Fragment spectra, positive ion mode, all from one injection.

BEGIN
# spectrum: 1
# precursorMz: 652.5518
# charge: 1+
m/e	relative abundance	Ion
135.1163	35
219.2103	29
237.2207	80	C16H29O+
247.2417	29
265.2526	94	C18H33O+
353.2677	891	C21H37O4+
381.2988	999	C23H41O4+
575.5015	892	C37H67O4+ (C2H7NO2 lost)
635.5243	134	C39H71O6+ (NH3 lost)
652.5491	398	C39H74NO6+ (precursor)
END
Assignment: Likely formula C39H70O6 ([M+NH4]+, ion C39H74NO6+). Class: Glycerolipids. Confidence 1.00. tR 8.0 min.

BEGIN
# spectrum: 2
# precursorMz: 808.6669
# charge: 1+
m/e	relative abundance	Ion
184.0722	23
262.2531	133	C18H32N+
426.3915	22
625.5135	15
628.6032	678	C42H78NO2+ (C6H12O6 lost)
630.6205	43	C42H80NO2+ (C6H10O6 lost)
646.6131	108	C42H80NO3+ (C6H10O5 lost)
749.5175	26
808.6627	999	C48H90NO8+ (precursor)
END
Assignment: Ion formula C48H90NO8+; adduct and structure open. Class: Sphingolipids. Confidence 0.91. tR 8.0 min.

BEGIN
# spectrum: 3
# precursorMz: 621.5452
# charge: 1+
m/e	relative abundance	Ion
247.2413	22
265.2519	51	C18H33O+
339.2900	895	C21H39O3+
529.4968	32
603.5356	803	C39H71O4+ (H2O lost)
621.5461	999	C39H73O5+ (precursor)
END
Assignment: Ion formula C39H73O5+; adduct and structure open. Class: Glycerolipids. Confidence 1.00. tR 8.0 min.

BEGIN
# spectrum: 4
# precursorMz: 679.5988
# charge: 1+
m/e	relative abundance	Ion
59.0627	99
263.2381	71	C18H31O+
264.2413	56
379.2853	815	C23H39O4+
380.2888	979
381.3008	578	C23H41O4+
382.3049	714
601.5184	66	C39H69O4+ (C2H10N2O lost)
602.5244	999	C39H70O4+•
662.5430	302
END
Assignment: Ion formula C41H79N2O5+; adduct and structure open. Another ion of the same compound would help confirm this. Confidence 0.93. tR 8.1 min.

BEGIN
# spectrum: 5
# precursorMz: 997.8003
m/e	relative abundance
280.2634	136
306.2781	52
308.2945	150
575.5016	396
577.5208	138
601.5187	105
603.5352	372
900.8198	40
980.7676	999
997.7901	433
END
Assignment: No annotation. tR 8.1 min.

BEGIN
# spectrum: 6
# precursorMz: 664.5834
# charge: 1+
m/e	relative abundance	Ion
337.2747	301	C21H37O3+
365.3044	147	C23H41O3+
367.3194	372	C23H43O3+
495.2639	179
496.2677	484
552.3307	510
608.3948	706
629.5496	835	C41H73O4+ (H2O + NH3 lost)
647.5604	254	C41H75O5+ (NH3 lost)
664.5812	999	C41H78NO5+ (precursor)
END
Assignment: Lipid: DG 38:3 (C41H74O5, [M+NH4]+). Sum composition; the individual chains are not resolved. tR 8.1 min.

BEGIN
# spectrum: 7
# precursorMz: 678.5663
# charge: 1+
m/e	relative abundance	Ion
263.2367	46	C18H31O+
265.2521	20
379.2846	608	C23H39O4+
381.3002	453	C23H41O4+
407.3165	29	C25H43O4+
573.4902	19
601.5197	391	C39H69O4+ (C2H7NO2 lost)
643.5305	19
661.5400	121	C41H73O6+ (NH3 lost)
678.5673	999	C41H76NO6+ (precursor)
END
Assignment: Best ion formula, uncertain: C41H76NO6+. tR 8.2 min.

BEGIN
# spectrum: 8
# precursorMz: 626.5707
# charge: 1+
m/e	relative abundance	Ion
311.2592	52	C19H35O3+
327.2899	446	C20H39O3+
339.2906	485	C21H39O3+
355.3273	55
591.5359	999	C38H71O4+ (H2O + NH3 lost)
609.5462	87	C38H73O5+ (NH3 lost)
626.5711	603	C38H76NO5+ (precursor)
END
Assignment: Head-group and chain ions give diacylglycerol: DG 17:0_18:1, C38H72O5, [M+NH4]+. tR 8.2 min.

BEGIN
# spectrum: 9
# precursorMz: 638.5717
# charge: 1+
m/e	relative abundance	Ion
337.2750	162	C21H37O3+
339.2903	600	C21H39O3+
341.3059	206	C21H41O3+
603.5365	999	C39H71O4+ (H2O + NH3 lost)
621.5477	86	C39H73O5+ (NH3 lost)
638.5732	327	C39H76NO5+ (precursor)
END
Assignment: diacylglycerol; DG 36:2; C39H72O5; [M+NH4]+. tR 8.2 min.

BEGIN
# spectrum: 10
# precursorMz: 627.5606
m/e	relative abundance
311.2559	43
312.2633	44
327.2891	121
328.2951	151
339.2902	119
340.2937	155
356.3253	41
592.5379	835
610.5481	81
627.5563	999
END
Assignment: Not annotated. tR 8.2 min.

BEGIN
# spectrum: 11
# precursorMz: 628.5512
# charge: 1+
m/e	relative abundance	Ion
239.2364	32
355.2840	900	C21H39O4+
383.3147	42	C23H43O4+
411.3477	24
523.4732	25
551.5004	386	C35H67O4+ (C2H7NO2 lost)
628.5513	999
END
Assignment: Likely formula C37H70O6 ([M+NH4]+, ion C37H74NO6+). Class: Glycerolipids. Confidence 0.97. tR 8.3 min.

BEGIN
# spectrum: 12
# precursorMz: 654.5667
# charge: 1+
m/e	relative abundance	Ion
239.2373	23
265.2522	47	C18H33O+
353.2682	30
355.2838	562	C21H39O4+
381.2997	999	C23H41O4+
383.3155	22
577.5188	592	C37H69O4+ (C2H7NO2 lost)
637.5383	27
654.5665	937	C39H76NO6+ (precursor)
END
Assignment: Likely formula C39H72O6 ([M+NH4]+, ion C39H76NO6+). Class: Glycerolipids. Confidence 0.98. tR 8.3 min.

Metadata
Source: Aedes albopictus
This injection: material: eggs; time: 11 days post-oviposition; treatment: short day photoperiod (8h light:16h dark), diapause; method: QTOF positive mode
Project: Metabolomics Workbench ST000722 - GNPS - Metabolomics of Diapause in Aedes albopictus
Tags: Metabolomics Workbench, ST000722, MS analysis
Accession: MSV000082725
